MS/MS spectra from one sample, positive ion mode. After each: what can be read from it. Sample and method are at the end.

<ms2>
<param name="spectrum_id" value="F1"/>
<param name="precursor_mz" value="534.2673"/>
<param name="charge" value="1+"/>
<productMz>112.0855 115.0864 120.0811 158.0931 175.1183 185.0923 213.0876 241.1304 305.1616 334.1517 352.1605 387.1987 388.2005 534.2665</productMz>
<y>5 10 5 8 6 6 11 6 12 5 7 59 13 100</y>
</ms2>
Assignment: Likely formula C24H35N7O7 ([M+H]+, ion C24H36N7O7+). RT = 3.1 min.
Peak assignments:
- 534.2665: C24H36N7O7+ (precursor)
- 387.1987: C15H27N6O6+ (loss of C9H9NO)
- 352.1605: C15H22N5O5+ (loss of C9H14N2O2)
- 334.1517: C15H20N5O4+
- 305.1616: C15H21N4O3+
- 185.0923: C8H13N2O3+
- 175.1183: C6H15N4O2+
- 158.0931: C6H12N3O2+
- 120.0811: C8H10N+
- 115.0864: C5H11N2O+
Candidates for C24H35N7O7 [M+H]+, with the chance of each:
- CC(O)C(NC(=O)C1CCC(=O)N1)C(=O)NC(CCCNC(=N)N)C(=O)NC(Cc1ccccc1)C(=O)O (in silico): 0.17
- other: 0.83

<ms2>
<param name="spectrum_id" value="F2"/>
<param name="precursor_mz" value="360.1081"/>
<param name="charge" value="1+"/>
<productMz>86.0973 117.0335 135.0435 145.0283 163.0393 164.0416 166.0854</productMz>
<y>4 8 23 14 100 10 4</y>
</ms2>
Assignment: Ion formula C18H18NO7+; adduct and structure open. Likely class: Carboxylic acids and derivatives. RT = 3.5 min.
Peak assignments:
- 166.0854: C9H12NO2+ (loss of C9H6O5)
- 163.0393: C9H7O3+ (loss of C9H11NO4)
- 145.0283: C9H5O2+
- 135.0435: C8H7O2+
- 117.0335: C8H5O+

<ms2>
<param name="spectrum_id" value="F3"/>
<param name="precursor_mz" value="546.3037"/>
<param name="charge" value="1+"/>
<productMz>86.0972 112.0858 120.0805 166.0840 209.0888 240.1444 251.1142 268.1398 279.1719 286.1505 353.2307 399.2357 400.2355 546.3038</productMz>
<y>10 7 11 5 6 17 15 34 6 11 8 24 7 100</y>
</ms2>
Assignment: Likely formula C26H39N7O6 ([M+H]+, ion C26H40N7O6+). RT = 3.8 min.
Peak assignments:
- 546.3038: C26H40N7O6+ (precursor)
- 399.2357: C17H31N6O5+ (loss of C9H9NO)
- 286.1505: C11H20N5O4+
- 279.1719: C18H21N3+•
- 268.1398: C11H18N5O3+
- 251.1142: C11H15N4O3+
- 209.0888: C5H13N4O5+
- 120.0805: C8H10N+
- 86.0972: C5H12N+
Candidates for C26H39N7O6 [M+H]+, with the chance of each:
- CC(C)CC(NC(=O)C(CCCNC(=N)N)NC(=O)C1CCC(=O)N1)C(=O)NC(Cc1ccccc1)C(=O)O (in silico): 0.09
- CCC(C)C(NC(=O)C(CCCNC(=N)N)NC(=O)C1CCC(=O)N1)C(=O)NC(Cc1ccccc1)C(=O)O (in silico): 0.08
- other: 0.83

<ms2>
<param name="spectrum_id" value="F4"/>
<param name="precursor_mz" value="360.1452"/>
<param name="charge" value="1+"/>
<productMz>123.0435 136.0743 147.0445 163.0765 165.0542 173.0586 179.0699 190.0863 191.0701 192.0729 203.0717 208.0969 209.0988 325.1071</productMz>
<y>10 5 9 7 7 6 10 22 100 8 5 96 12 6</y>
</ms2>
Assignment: Likely formula C19H21NO6 ([M+H]+, ion C19H22NO6+). Likely class: Flavonoids. RT = 3.4 min.
Peak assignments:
- 325.1071: C19H17O5+ (loss of H2O + NH3)
- 208.0969: C11H14NO3+ (loss of C8H8O3)
- 191.0701: C11H11O3+ (loss of C8H11NO3)
- 190.0863: C11H12NO2+ (loss of C8H10O4)
- 179.0699: C10H11O3+ (loss of C9H11NO3)
- 173.0586: C11H9O2+ (loss of C8H13NO4)
- 165.0542: C9H9O3+ (loss of C10H13NO3)
- 147.0445: C9H7O2+
- 123.0435: C7H7O2+
Candidates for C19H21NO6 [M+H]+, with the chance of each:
- Oc1ccc(C2Oc3cc(O)c(C4CCCN4)c(O)c3CC2O)cc1O (in silico): 0.12
- Oc1ccc(C2Oc3c(c(O)cc(O)c3C3CCCN3)CC2O)cc1O (in silico): 0.03
- other: 0.85

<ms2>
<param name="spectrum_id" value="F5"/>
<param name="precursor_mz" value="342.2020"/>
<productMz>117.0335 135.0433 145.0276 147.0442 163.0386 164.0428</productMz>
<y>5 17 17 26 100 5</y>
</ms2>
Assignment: Not annotated. RT = 3.7 min

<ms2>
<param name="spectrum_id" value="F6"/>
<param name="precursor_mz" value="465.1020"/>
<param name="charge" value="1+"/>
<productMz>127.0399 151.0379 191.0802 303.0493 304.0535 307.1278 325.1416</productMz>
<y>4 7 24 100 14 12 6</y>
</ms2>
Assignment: Ion formula C21H21O12+; adduct and structure open. Likely class: Flavonoids. RT = 3.8 min.
Peak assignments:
- 303.0493: C15H11O7+ (loss of C6H10O5)
- 151.0379: C8H7O3+

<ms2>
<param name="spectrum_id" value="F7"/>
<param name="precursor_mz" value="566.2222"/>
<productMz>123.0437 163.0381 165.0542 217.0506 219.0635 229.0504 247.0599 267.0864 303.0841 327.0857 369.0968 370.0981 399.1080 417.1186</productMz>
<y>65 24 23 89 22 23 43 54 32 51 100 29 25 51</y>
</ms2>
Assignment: No confident match or formula. RT = 3.2 min

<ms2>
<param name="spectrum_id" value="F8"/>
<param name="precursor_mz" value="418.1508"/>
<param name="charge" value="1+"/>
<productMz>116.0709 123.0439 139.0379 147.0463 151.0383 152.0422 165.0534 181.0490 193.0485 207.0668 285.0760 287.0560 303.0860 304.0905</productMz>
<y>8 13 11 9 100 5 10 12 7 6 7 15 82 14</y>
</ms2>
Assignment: Ion formula C21H24NO8+; adduct and structure open. Likely class: Flavonoids. RT = 3.1 min.
Peak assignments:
- 303.0860: C16H15O6+ (loss of C5H9NO2)
- 287.0560: C15H11O6+ (loss of C6H13NO2)
- 285.0760: C16H13O5+ (loss of C5H11NO3)
- 193.0485: C10H9O4+
- 181.0490: C9H9O4+
- 151.0383: C8H7O3+
- 139.0379: C7H7O3+
- 123.0439: C7H7O2+
- 116.0709: C5H10NO2+

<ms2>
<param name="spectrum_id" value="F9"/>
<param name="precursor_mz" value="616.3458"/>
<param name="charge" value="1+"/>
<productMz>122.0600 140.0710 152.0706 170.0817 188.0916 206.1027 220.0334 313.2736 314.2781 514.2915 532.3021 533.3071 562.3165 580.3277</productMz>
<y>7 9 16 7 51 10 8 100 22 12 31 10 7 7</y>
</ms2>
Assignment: Likely formula C27H54NO12P ([M+H]+, ion C27H55NO12P+). Likely class: Glycerophospholipids. RT = 6.8 min.
Peak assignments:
- 562.3165: C27H49NO9P+ (loss of 3 H2O)
- 532.3021: C26H47NO8P+ (loss of CH8O4)
- 514.2915: C26H45NO7P+ (loss of CH10O5)
- 313.2736: C19H37O3+
- 206.1027: C8H16NO5+
- 188.0916: C8H14NO4+
- 170.0817: C8H12NO3+
- 152.0706: C8H10NO2+
- 140.0710: C7H10NO2+
- 122.0600: C7H8NO+
Candidates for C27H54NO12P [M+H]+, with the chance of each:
- CCCCCCCCCCCCCCCC(=O)OCC(O)COP(=O)(O)OCCNCC1(O)OCC(O)C(O)C1O: 0.41
- CCCCCCCCCCCCCCCC(=O)OC(CO)COP(=O)(O)OCCNCC1(O)OCC(O)C(O)C1O: 0.13
- other: 0.46

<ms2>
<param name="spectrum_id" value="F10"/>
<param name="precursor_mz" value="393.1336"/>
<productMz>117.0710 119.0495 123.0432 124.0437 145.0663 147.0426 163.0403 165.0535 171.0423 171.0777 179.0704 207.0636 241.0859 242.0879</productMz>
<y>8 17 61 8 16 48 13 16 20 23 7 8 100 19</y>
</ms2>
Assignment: Unknown. RT = 5.0 min

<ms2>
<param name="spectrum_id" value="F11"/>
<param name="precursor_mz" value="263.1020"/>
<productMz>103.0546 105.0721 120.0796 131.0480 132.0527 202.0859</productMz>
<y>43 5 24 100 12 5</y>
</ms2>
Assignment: No confident match or formula. RT = 3.5 min

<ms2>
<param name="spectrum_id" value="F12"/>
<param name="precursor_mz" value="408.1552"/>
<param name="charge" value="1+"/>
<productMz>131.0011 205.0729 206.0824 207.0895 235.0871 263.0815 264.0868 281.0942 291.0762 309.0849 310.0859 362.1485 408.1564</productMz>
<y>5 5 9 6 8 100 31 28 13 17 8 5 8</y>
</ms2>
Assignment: Likely formula C22H21N3O5 ([M+H]+, ion C22H22N3O5+). RT = 5.6 min.
Peak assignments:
- 408.1564: C22H22N3O5+ (precursor)
- 362.1485: C21H20N3O3+ (loss of CH2O2)
- 291.0762: C17H11N2O3+ (loss of C5H11NO2)
- 281.0942: C19H11N3+•
- 263.0815: C16H11N2O2+ (loss of C6H11NO3)
- 235.0871: C15H11N2O+ (loss of C7H11NO4)
Candidates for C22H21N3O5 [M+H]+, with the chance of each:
- CC(C)C(NC(=O)c1cc2c([nH]c3ccccc32)c(-c2ccc(CO)o2)n1)C(=O)O (in silico): 0.23
- other: 0.77

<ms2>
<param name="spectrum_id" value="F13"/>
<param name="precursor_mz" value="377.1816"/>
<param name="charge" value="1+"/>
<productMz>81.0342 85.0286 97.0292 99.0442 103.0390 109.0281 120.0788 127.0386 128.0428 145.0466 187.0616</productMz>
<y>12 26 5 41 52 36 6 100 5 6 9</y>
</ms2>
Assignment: Ion formula C17H29O9+; adduct and structure open. RT = 3.9 min.
Peak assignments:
- 127.0386: C6H7O3+
- 109.0281: C6H5O2+
- 103.0390: C4H7O3+
- 99.0442: C5H7O2+
- 97.0292: C5H5O2+
- 85.0286: C4H5O2+
- 81.0342: C5H5O+
Candidates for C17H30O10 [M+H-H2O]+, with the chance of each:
- CCCC(C)OC1OC(COC(=O)CC(C)(O)CC(=O)O)C(O)C(O)C1O: 0.11
- other: 0.89

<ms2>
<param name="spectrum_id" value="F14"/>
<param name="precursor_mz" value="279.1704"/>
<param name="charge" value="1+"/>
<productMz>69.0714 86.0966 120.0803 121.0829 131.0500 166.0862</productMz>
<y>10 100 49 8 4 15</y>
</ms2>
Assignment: H-Leu-Phe-OH, C15H22N2O3, [M+H]+, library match (level 2). SMILES CC(C)CC(N)C(=O)NC(Cc1ccccc1)C(=O)O A positional isomer or stereoisomer could give the same spectrum. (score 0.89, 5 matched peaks). RT = 3.4 min.
Peak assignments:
- 166.0862: C9H12NO2+ (loss of C6H11NO)
- 120.0803: C8H10N+ (loss of C7H13NO3)
- 86.0966: C5H12N+ (loss of C10H11NO3)

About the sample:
Source given for the study: food metagenome
Instrument: maXis
Study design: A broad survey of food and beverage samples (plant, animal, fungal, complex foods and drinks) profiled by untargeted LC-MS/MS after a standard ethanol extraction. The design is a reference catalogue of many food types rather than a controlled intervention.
Sample metadata: method: C18 reverse phase UHPLC, ESI positive, Bruker maXis impact HD; material: Fruit_chocolate_covered; food category: food_source_complex; extract: ethanol-water (19:1); setting: solid material, frozen
Data set: GFOP - Food - Beverage - Data set 1
Repository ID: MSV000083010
